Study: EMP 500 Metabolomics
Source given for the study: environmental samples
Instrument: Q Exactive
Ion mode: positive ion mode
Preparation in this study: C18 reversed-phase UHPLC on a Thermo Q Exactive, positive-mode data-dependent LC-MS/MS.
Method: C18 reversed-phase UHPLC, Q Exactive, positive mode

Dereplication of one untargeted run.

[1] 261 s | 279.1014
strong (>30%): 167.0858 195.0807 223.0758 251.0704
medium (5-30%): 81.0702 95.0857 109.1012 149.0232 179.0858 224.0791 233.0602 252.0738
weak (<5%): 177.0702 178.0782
C18H15O3+; most likely C18H14O3 as [M+H]+. No structure assigned. Confidence 0.95.
Ranked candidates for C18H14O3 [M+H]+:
- 0.34 2-ethoxy-3-phenylnaphthalene-1,4-dione, CCOC1=C(c2ccccc2)C(=O)c2ccccc2C1=O
- 0.12 2-ethoxy-6-phenylnaphthalene-1,4-dione, CCOC1=CC(=O)c2cc(-c3ccccc3)ccc2C1=O
- 0.05 2-(4-ethoxyphenyl)naphthalene-1,4-dione, CCOc1ccc(C2=CC(=O)c3ccccc3C2=O)cc1
- 0.03 2-ethoxy-5-phenylnaphthalene-1,4-dione, CCOC1=CC(=O)c2c(cccc2-c2ccccc2)C1=O
- 0.46 not listed
Peak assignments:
- 251.0704 = C16H11O3+ (loss of C2H4)
- 233.0602 = C16H9O2+ (loss of C2H6O)
- 223.0758 = C15H11O2+ (loss of C3H4O)
- 195.0807 = C14H11O+ (loss of C4H4O2)
- 179.0858 = C14H11+ (loss of C4H4O3)
- 177.0702 = C14H9+ (loss of C4H6O3)
- 167.0858 = C13H11+ (loss of C5H4O3)
- 149.0232 = C8H5O3+ (loss of C10H10)
- 81.0702 = C6H9+ (loss of C12H6O3)

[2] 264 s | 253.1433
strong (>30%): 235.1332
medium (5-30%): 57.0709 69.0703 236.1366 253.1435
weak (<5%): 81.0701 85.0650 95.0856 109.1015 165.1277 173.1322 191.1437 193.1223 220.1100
Composition C14H21O4+; not identified further. Confidence 0.99.
Peak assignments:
- 253.1435 = C14H21O4+ precursor
- 235.1332 = C14H19O3+ (loss of H2O)
- 191.1437 = C13H19O+ (loss of CH2O3)
- 95.0856 = C7H11+ (loss of C7H10O4)
- 85.0650 = C5H9O+ (loss of C9H12O3)
- 81.0701 = C6H9+ (loss of C8H12O4)
- 69.0703 = C5H9+ (loss of C9H12O4)
- 57.0709 = C4H9+ (loss of C10H12O4)

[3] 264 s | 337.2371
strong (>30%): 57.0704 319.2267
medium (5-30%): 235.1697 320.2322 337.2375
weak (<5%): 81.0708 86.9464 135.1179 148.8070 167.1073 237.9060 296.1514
C20H33O4+; most likely C20H32O4 as [M+H]+. No structure assigned. Confidence 0.97.
Peak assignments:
- 337.2375 = C20H33O4+ precursor
- 319.2267 = C20H31O3+ (loss of H2O)
- 235.1697 = C15H23O2+ (loss of C5H10O2)
- 57.0704 = C4H9+

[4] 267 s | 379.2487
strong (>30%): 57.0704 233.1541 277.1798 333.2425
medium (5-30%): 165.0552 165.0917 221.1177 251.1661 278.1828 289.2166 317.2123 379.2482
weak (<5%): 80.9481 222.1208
C22H35O5+; most likely C22H34O5 as [M+H]+. No structure assigned. Confidence 0.79.
Peak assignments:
- 379.2482 = C22H35O5+ precursor
- 333.2425 = C21H33O3+ (loss of CH2O2)
- 317.2123 = C20H29O3+ (loss of C2H6O2)
- 289.2166 = C19H29O2+ (loss of C3H6O3)
- 277.1798 = C17H25O3+ (loss of C5H10O2)
- 251.1661 = C15H23O3+ (loss of C7H12O2)
- 233.1541 = C15H21O2+ (loss of C7H14O3)
- 221.1177 = C13H17O3+ (loss of C9H18O2)
- 165.0917 = C10H13O2+
- 165.0552 = C9H9O3+
- 57.0704 = C4H9+

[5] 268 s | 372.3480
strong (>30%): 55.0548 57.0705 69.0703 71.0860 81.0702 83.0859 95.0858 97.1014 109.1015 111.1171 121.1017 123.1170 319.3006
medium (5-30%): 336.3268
Composition C22H46NO3+; not identified further. Confidence 0.99.
Peak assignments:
- 336.3268 = C22H42NO+ (loss of 2 H2O)
- 319.3006 = C22H39O+ (loss of 2 H2O + NH3)
- 123.1170 = C9H15+
- 121.1017 = C9H13+
- 111.1171 = C8H15+
- 109.1015 = C8H13+
- 97.1014 = C7H13+
- 95.0858 = C7H11+
- 83.0859 = C6H11+
- 81.0702 = C6H9+
- 71.0860 = C5H11+
- 69.0703 = C5H9+
- 57.0705 = C4H9+
- 55.0548 = C4H7+

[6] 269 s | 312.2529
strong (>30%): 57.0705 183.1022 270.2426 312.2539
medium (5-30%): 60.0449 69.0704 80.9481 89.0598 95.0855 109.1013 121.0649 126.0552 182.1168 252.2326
Composition C18H34NO3+; not identified further. Confidence 0.99.
Peak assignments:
- 312.2539 = C18H34NO3+ precursor
- 270.2426 = C16H32NO2+ (loss of C2H2O)
- 252.2326 = C16H30NO+ (loss of C2H4O2)
- 183.1022 = C10H15O3+ (loss of C8H19N)
- 182.1168 = C10H16NO2+ (loss of C8H18O)
- 126.0552 = C6H8NO2+ (loss of C12H26O)
- 121.0649 = C8H9O+ (loss of C10H25NO2)
- 109.1013 = C8H13+
- 95.0855 = C7H11+
- 69.0704 = C5H9+
- 60.0449 = C2H6NO+
- 57.0705 = C4H9+

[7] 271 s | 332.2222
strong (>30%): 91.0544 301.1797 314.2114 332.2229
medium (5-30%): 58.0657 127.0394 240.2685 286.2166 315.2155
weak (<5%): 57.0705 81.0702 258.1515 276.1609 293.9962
Tentative composition C20H30NO3+. Confidence 0.83.
Peak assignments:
- 332.2229 = C20H30NO3+ precursor
- 314.2114 = C20H28NO2+ (loss of H2O)
- 301.1797 = C19H25O3+ (loss of CH5N)
- 286.2166 = C19H28NO+ (loss of CH2O2)
- 127.0394 = C6H7O3+
- 91.0544 = C7H7+
- 58.0657 = C3H8N+
- 57.0705 = C4H9+

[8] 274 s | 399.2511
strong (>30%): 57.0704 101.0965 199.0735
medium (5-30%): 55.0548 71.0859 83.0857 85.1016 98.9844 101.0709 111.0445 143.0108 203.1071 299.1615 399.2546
Tri(butoxyethyl)phosphate, CCCCOCCOP(=O)(OCCOCCCC)OCCOCCCC; C18H39O7P, [M+H]+. No standard was run. Confidence 0.93.
Ranked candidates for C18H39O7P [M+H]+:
- 0.93 Tri(butoxyethyl)phosphate, CCCCOCCOP(=O)(OCCOCCCC)OCCOCCCC
- 0.07 not listed
Peak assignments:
- 399.2546 = C18H40O7P+ precursor
- 299.1615 = C12H28O6P+ (loss of C6H12O)
- 203.1071 = C13H15O2+ (loss of C5H25O5P)
- 199.0735 = C6H16O5P+
- 143.0108 = C2H8O5P+
- 111.0445 = C6H7O2+
- 101.0965 = C6H13O+
- 98.9844 = H4O4P+
- 85.1016 = C6H13+
- 83.0857 = C6H11+
- 71.0859 = C5H11+
- 57.0704 = C4H9+
- 55.0548 = C4H7+
